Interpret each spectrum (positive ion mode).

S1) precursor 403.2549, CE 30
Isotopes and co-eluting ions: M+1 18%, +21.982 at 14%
{70.065, 61} [C4H8N+], {86.097, 1000} [C5H12N+], {116.071, 59} [C5H10NO2+], {143.118, 395} [C7H15N2O+], {171.113, 206} [C8H15N2O2+], {215.139, 112} [C10H19N2O3+], {233.150, 340} [C10H21N2O4+], {239.174, 44}, {284.197, 180} [C14H26N3O3+], {385.245, 115} [C18H33N4O5+ (H2O lost)]
Assignment: C18H35N4O6+; most likely C18H34N4O6 as [M+H]+. No structure assigned. Likely class: Polypeptides. Estimated probability 0.99. Observed at 7.2 min.

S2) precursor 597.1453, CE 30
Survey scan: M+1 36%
{70.065, 746} [C4H8N+], {72.081, 394} [C4H10N+], {84.081, 526} [C5H10N+], {86.097, 542} [C5H12N+], {110.071, 304} [C5H8N3+], {116.070, 245} [C5H10NO2+], {156.077, 356}, {175.039, 383} [C10H7O3+], {207.066, 1000}, {209.025, 253}
Assignment: Level 4: C26H19F3N8O6 | [M+H]+. Observed at 7.3 min.

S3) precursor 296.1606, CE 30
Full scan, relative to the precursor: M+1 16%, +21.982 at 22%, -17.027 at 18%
{70.065, 197} [C4H8N+], {72.081, 186} [C4H10N+], {84.081, 274} [C5H10N+], {86.097, 510} [C5H12N+], {104.053, 336}, {120.081, 1000} [C8H10N+], {148.112, 557} [C10H14N+], {192.102, 445} [C11H14NO2+], {268.073, 197}, {279.135, 828} [C14H19N2O4+ (NH3 lost)]
Assignment: C14H22N3O4+; most likely C14H18N2O4 as [M+NH4]+. No structure assigned. Estimated probability 0.73. Observed at 7.3 min.

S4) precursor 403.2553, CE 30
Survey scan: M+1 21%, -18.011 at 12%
{70.065, 443} [C4H8N+], {72.081, 498} [C4H10N+], {74.060, 336} [C3H8NO+], {86.097, 739} [C5H12N+], {116.071, 276} [C5H10NO2+], {143.118, 466} [C7H15N2O+], {171.113, 285} [C8H15N2O2+], {173.128, 269} [C8H17N2O2+], {187.145, 220} [C9H19N2O2+], {233.150, 1000} [C10H21N2O4+]
Assignment: C18H35N4O6+; most likely C18H34N4O6 as [M+H]+. No structure assigned. Estimated probability 0.96. Observed at 7.3 min.

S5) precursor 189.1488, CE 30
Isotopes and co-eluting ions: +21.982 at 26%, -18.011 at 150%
{67.054, 102} [C5H7+], {69.070, 75} [C5H9+], {71.049, 1000} [C4H7O+], {84.081, 56}, {85.065, 243} [C5H9O+], {93.070, 82} [C7H9+ (C3H12O3 lost)], {107.086, 107} [C8H11+ (C2H10O3 lost)], {135.117, 117} [C10H15+ (3 H2O lost)], {153.128, 88} [C10H17O+ (2 H2O lost)], {171.138, 571} [C10H19O2+ (H2O lost)]
Assignment: C10H21O3+; most likely C10H20O3 as [M+H]+. No structure assigned. Estimated probability 0.95. Observed at 7.4 min.
Possible structures for C10H20O3 [M+H]+ (probability): 10-Hydroxydecanoic acid, O=C(O)CCCCCCCCCO: 6%; 2,6-Dimethyl-7-octene-2,3,6-triol, C=CC(C)(O)CCC(O)C(C)(C)O: 4%; none of these: 90%

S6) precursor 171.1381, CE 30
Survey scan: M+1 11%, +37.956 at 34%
{69.070, 174} [C5H9+], {71.049, 1000} [C4H7O+], {79.055, 132} [C6H7+ (C4H12O2 lost)], {83.086, 139} [C6H11+ (C4H8O2 lost)], {85.065, 148} [C5H9O+ (C5H10O lost)], {89.071, 170}, {93.070, 183} [C7H9+ (C3H10O2 lost)], {97.065, 355} [C6H9O+ (C4H10O lost)], {107.086, 183} [C8H11+ (C2H8O2 lost)], {171.135, 381}
Assignment: Ion formula C10H19O2+; adduct and structure open. Estimated probability 1.00. Observed at 7.4 min.

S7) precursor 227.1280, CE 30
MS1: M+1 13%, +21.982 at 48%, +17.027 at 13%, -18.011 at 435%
{71.049, 144} [C4H7O+], {85.065, 1000} [C5H9O+], {131.086, 429} [C10H11+ (C2H8O4 lost)], {145.101, 217} [C11H13+ (CH6O4 lost)], {149.096, 558} [C10H13O+ (C2H6O3 lost)], {163.112, 308} [C11H15O+ (CH2O2 + H2O lost)], {167.107, 357} [C10H15O2+ (C2H4O2 lost)], {191.107, 771} [C12H15O2+ (2 H2O lost)], {209.117, 888} [C12H17O3+ (H2O lost)], {227.127, 688} [C12H19O4+ (precursor)]
Assignment: Level 3: C12H18O4 | [M+H]+ | 12-hydroxyjasmonic acid or isomer | O=C(O)CC1CCC(=O)C1CC=CCCO. Observed at 7.4 min.

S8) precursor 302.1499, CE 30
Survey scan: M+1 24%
{70.065, 212}, {86.097, 230}, {114.055, 181}, {116.071, 162}, {132.081, 192} [C9H10N+], {144.080, 147} [C10H10N+], {159.092, 978} [C10H11N2+], {170.060, 220} [C11H8NO+], {285.123, 1000} [C16H17N2O3+ (NH3 lost)], {302.149, 225} [C16H20N3O3+ (precursor)]
Assignment: Level 3: C16H19N3O3 | [M+H]+ | trp-pro or isomer | NC(Cc1c[nH]c2ccccc12)C(=O)N1CCCC1C(=O)O. Belongs to Organic acids and derivatives / Carboxylic acids and derivatives. Observed at 7.4 min.

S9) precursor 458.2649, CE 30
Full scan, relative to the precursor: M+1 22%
{72.081, 71} [C4H10N+], {84.081, 58} [C5H10N+], {86.097, 50} [C5H12N+], {107.049, 61} [C7H7O+], {165.055, 39} [C9H9O3+], {206.118, 542} [C12H16NO2+], {236.128, 86} [C13H18NO3+], {412.228, 54}, {441.239, 132} [C25H33N2O5+ (NH3 lost)], {458.265, 1000} [C25H36N3O5+ (precursor)]
Assignment: C25H36N3O5+; most likely C25H35N3O5 as [M+H]+. No structure assigned. Likely class: Phenols. Estimated probability 0.99. Observed at 7.4 min.

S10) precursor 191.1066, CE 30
{91.055, 48} [C7H7+], {105.963, 94}, {131.086, 1000} [C10H11+ (C2H4O2 lost)], {139.983, 136}, {145.101, 364} [C11H13+ (CH2O2 lost)], {149.096, 78} [C10H13O+ (C2H2O lost)], {163.113, 78} [C11H15O+ (CO lost)], {167.977, 358}, {173.097, 70} [C12H13O+ (H2O lost)], {191.106, 588} [C12H15O2+ (precursor)]
Assignment: Ion formula C12H15O2+; adduct and structure open. May be an in-source fragment. Estimated probability 1.00. Observed at 7.4 min.

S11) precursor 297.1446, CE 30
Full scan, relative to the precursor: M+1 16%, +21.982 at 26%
{84.081, 98} [C5H10N+], {150.091, 861} [C9H12NO+], {167.118, 68} [C9H15N2O+], {192.102, 200} [C11H14NO2+], {209.129, 133} [C11H17N2O2+ (C3H4O3 lost)], {213.123, 285} [C10H17N2O3+ (C4H4O2 lost)], {237.123, 265} [C12H17N2O3+ (C2H4O2 lost)], {255.134, 1000} [C12H19N2O4+ (C2H2O lost)], {279.133, 67} [C14H19N2O4+ (H2O lost)], {297.145, 776} [C14H21N2O5+ (precursor)]
Assignment: Ion formula probably C14H21N2O5+. Estimated probability 0.51. Observed at 7.5 min.

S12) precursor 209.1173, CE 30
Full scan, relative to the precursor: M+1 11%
{71.049, 158} [C4H7O+], {107.086, 250} [C8H11+], {121.065, 225} [C8H9O+ (C4H8O2 lost)], {121.101, 162} [C9H13+ (C3H4O3 lost)], {131.086, 811} [C10H11+ (C2H6O3 lost)], {145.101, 318} [C11H13+ (CH2O2 + H2O lost)], {149.096, 688} [C10H13O+ (C2H4O2 lost)], {163.112, 265} [C11H15O+ (CH2O2 lost)], {191.107, 462} [C12H15O2+ (H2O lost)], {209.117, 1000} [C12H17O3+ (precursor)]
Assignment: Ion formula C12H17O3+; adduct and structure open. Estimated probability 1.00. Observed at 7.5 min.

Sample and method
Mass spectrometer: Thermo Q Exactive Orbitrap
Preparation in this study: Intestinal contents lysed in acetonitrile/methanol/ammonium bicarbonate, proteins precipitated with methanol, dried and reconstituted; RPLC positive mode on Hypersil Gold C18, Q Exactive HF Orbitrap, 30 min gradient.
Run type: pooled QC
Sample metadata: chromatography: Reversed phase; Thermo Hypersil GOLD aQ (100 x 2.1mm,1.9um); material: Feces
Dataset: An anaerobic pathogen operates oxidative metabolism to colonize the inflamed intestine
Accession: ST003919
